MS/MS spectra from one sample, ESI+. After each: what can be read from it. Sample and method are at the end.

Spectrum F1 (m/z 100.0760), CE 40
55.055;6% (C4H7+ loss of CH3NO)
72.044;13% (C3H6NO+ loss of C2H4)
72.081;6% (C4H10N+ loss of CO)
83.086;6%
100.076;100% (precursor)
Annotation: Ion formula C5H10NO+; adduct and structure open. Estimated probability 0.99. tR 17.6 min.
Chance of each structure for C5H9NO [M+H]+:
- N-but-1-en-2-ylformamide, C=C(CC)NC=O (14%)
- 3-oxa-1-azabicyclo[2.2.1]heptane, C1CN2COC1C2 (5%)
- 1-Formylpyrrolidine, O=CN1CCCC1 (5%)
- none of these (76%)

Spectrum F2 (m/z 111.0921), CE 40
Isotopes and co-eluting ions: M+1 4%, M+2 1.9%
55.055;1% (C4H7+ loss of C2H4N2)
69.070;2% (C5H9+ loss of CH2N2)
70.065;18% (C4H8N+ loss of C2H3N)
83.061;1% (C4H7N2+ loss of C2H4)
96.069;1%
111.092;100% (precursor)
Annotation: Ion formula C6H11N2+; adduct and structure open. Estimated probability 0.99. tR 17.7 min.

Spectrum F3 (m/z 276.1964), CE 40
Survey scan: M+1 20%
57.070;16% (C4H9+)
161.097;11% (C11H13O+)
177.128;7% (C12H17O+ loss of C5H9NO)
217.159;7% (C15H21O+ loss of C2H5NO)
233.190;12% (C16H25O+ loss of HNCO)
234.186;100% (C15H24NO+ loss of C2H2O)
252.896;18%
258.919;8%
270.909;22%
276.197;28% (precursor)
Annotation: Ion formula C17H26NO2+; adduct and structure open. Estimated probability 0.93. tR 17.6 min.
Chance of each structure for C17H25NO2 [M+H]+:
- CC(C)(C)c1cc(C2CC(=O)N2)cc(C(C)(C)C)c1O (in silico) (10%)
- 3-(3,5-ditert-butyl-2-hydroxyphenyl)prop-2-enamide, CC(C)(C)c1cc(C=CC(N)=O)c(O)c(C(C)(C)C)c1 (3%)
- none of these (87%)

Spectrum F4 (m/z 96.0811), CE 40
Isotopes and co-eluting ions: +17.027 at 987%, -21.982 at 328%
79.055;11% (C6H7+ loss of NH3)
80.050;6% (C5H6N+ loss of CH4)
81.058;20%
96.081;100% (precursor)
Annotation: C6H10N+; most likely C6H9N as [M+H]+. No structure assigned. Estimated probability 0.94. tR 17.6 min.
Chance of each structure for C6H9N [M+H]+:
- 2,5-Dimethyl-1H-pyrrole, Cc1ccc(C)[nH]1 (29%)
- 2,4-dimethyl-1H-pyrrole, Cc1c[nH]c(C)c1 (6%)
- 2,3-dimethyl-1H-pyrrole, Cc1cc[nH]c1C (5%)
- 3,4-dimethyl-1H-pyrrole, Cc1c[nH]cc1C (3%)
- none of these (57%)

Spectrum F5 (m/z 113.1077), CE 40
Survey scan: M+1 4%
58.065;6% (C3H8N+ loss of C3H5N)
70.065;85% (C4H8N+ loss of C2H5N)
79.054;10%
96.081;100% (C6H10N+ loss of NH3)
113.108;68% (precursor)
Annotation: C6H13N2+; most likely C6H12N2 as [M+H]+. No structure assigned. Estimated probability 0.96. tR 17.7 min.

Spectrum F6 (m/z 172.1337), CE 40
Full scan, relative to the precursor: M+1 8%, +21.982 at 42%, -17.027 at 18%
67.055;61% (C5H7+)
81.070;8% (C6H9+ loss of C3H9NO2)
83.086;8% (C6H11+ loss of C3H7NO2)
95.086;9% (C7H11+ loss of C2H7NO2)
109.102;100% (C8H13+ loss of CH5NO2)
111.044;6%
119.086;7% (C9H11+ loss of 2 H2O + NH3)
126.092;7%
126.111;32%
155.107;18% (C9H15O2+ loss of NH3)
Annotation: Ion formula C9H18NO2+; adduct and structure open. Estimated probability 1.00. tR 17.6 min.

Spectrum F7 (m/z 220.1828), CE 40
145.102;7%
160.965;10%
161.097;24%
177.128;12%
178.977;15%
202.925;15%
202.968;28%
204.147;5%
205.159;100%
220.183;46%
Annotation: Unknown. tR 17.7 min.

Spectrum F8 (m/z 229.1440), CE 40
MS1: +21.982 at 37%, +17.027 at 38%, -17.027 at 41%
57.070;16% (C4H9+)
99.008;100% (C4H3O3+)
117.018;20% (C4H5O4+)
Annotation: C12H21O4+; most likely C12H20O4 as [M+H]+. No structure assigned. Class: Fatty Acyls. Estimated probability 0.99. tR 17.7 min.
Chance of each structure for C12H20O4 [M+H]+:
- bis(2-methylpropyl) (E)-but-2-enedioate, CC(C)COC(=O)C=CC(=O)OCC(C)C (30%)
- Dibutyl maleate, CCCCOC(=O)C=CC(=O)OCCCC (29%)
- bis(2-methylpropyl) 2-methylidenepropanedioate, C=C(C(=O)OCC(C)C)C(=O)OCC(C)C (5%)
- none of these (36%)

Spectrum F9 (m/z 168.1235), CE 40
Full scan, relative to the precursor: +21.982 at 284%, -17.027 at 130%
58.066;13%
71.086;13% (C5H11+ loss of CH7NO4)
72.097;13%
86.989;12%
89.060;100% (C4H9O2+ loss of C2H9NO2)
98.060;59%
123.011;59%
150.056;19%
150.945;12%
151.097;39% (C6H15O4+ loss of NH3)
Annotation: Ion formula C6H18NO4+; adduct and structure open. Class: Organooxygen compounds. Estimated probability 1.00. tR 17.7 min.

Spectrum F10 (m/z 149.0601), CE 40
65.039;41% (C5H5+ loss of C4H4O2)
76.079;3%
93.034;18% (C6H5O+ loss of C3H4O)
111.044;8% (C6H7O2+ loss of C3H2)
121.029;100% (C7H5O2+ loss of C2H4)
121.040;39%
145.855;3%
149.060;5% (precursor)
Annotation: Ion formula C9H9O2+; adduct and structure open. Estimated probability 1.00. tR 17.7 min.
Chance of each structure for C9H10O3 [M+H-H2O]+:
- Ethyl salicylate, CCOC(=O)c1ccccc1O (22%)
- 2-Ethoxybenzoic acid, CCOc1ccccc1C(=O)O (3%)
- none of these (75%)

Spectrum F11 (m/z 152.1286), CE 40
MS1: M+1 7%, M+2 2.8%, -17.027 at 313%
59.050;13% (C3H7O+ loss of C3H11NO2)
73.065;100% (C4H9O+ loss of C2H9NO2)
89.060;30% (C4H9O2+ loss of C2H9NO)
117.091;9% (C6H13O2+ loss of H2O + NH3)
135.102;30% (C6H15O3+ loss of NH3)
Annotation: C6H18NO3+; most likely C6H14O3 as [M+NH4]+. No structure assigned. Class: Organooxygen compounds. Estimated probability 0.97. tR 17.7 min.
Chance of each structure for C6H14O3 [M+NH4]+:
- 2-(2-Ethoxyethoxy)ethanol, CCOCCOCCO (60%)
- none of these (40%)

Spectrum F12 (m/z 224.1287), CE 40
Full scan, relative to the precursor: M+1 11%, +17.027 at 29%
58.066;8% (C3H8N+)
60.081;4% (C3H10N+)
79.054;14% (C6H7+)
91.054;11% (C7H7+)
93.070;47% (C7H9+)
119.050;5% (C8H7O+)
121.065;18% (C8H9O+)
150.027;3%
165.055;36% (C9H9O3+ loss of C3H9N)
224.129;100% (precursor)
Annotation: Ion formula C12H18NO3+; adduct and structure open. Estimated probability 1.00. tR 17.6 min.
Chance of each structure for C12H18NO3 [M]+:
- tyrosine betaine, C[N+](C)(C)C(Cc1ccc(O)cc1)C(=O)O (10%)
- C[N+](C)(C)CC(OC(=O)O)c1ccccc1 (in silico) (5%)
- none of these (85%)

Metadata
MS platform: Thermo Q Exactive HF-X Orbitrap
Sample metadata: method: positive ion data-dependent MS/MS; run type: pooled QC; chromatography: HILIC; SeQuant ZIC- pHILIC (150 x 2.1mm,5um); material: Blood (serum)
Project: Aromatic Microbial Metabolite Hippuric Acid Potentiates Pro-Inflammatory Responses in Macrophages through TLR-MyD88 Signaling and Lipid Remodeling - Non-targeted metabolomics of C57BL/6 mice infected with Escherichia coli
